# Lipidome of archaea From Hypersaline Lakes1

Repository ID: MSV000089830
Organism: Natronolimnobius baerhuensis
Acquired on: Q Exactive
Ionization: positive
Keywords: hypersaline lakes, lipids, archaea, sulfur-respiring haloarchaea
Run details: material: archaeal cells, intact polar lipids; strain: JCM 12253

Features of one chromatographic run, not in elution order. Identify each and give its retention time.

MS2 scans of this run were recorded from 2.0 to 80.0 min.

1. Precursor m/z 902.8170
902.8196(68) (precursor)
666.0491(59)
603.5359(1000) (C39H71O4+)
429.0727(50)
325.8321(51)
265.2522(79)
248.9928(101)
234.2468(48)
83.0863(87) (C6H11+)
71.0864(112) (C5H11+)
2. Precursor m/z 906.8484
774.2745(61)
638.5956(71)
633.5711(79)
607.5667(438) (C39H75O4+)
605.5505(1000)
390.4709(62)
265.2522(69)
95.0859(68) (C7H11+)
85.1018(92) (C6H13+)
83.0860(85) (C6H11+)
3. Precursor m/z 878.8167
712.7933(101)
638.7603(82)
605.5503(869)
579.5347(787)
577.5178(1000)
109.1016(71) (C8H13+)
97.1012(123) (C7H13+)
95.0859(129) (C7H11+)
81.0705(97) (C6H9+)
71.0864(91) (C5H11+)
4. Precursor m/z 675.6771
639.1647(69)
552.5992(55)
338.3421(1000) (C22H44NO+)
321.3143(167)
303.3051(89) (C22H39+)
97.1014(59) (C7H13+)
83.0862(73) (C6H11+)
62.0023(53) (C4N+)
5. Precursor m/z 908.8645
712.3800(84)
635.5927(95)
607.5662(1000)
579.5289(57)
523.4702(58)
442.8723(51)
249.2251(55)
109.1016(52) (C8H13+)
95.0860(88) (C7H11+)
71.0862(110) (C5H11+)

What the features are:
1 (902.8170): triacylglycerol; TG 54:3; C57H104O6; [M+NH4]+. RT 45.9 min.
2 (906.8484): Level 3: TG 54:1 | C57H108O6 | [M+NH4]+. RT 50.7 min.
3 (878.8167): Level 3: TG 52:1 | C55H104O6 | [M+NH4]+. RT 48.3 min.
4 (675.6771): Ion formula C44H87N2O2+; adduct and structure open. RT 56.5 min.
5 (908.8645): Level 3: TG 54:0 | C57H110O6 | [M+NH4]+. RT 53.1 min.
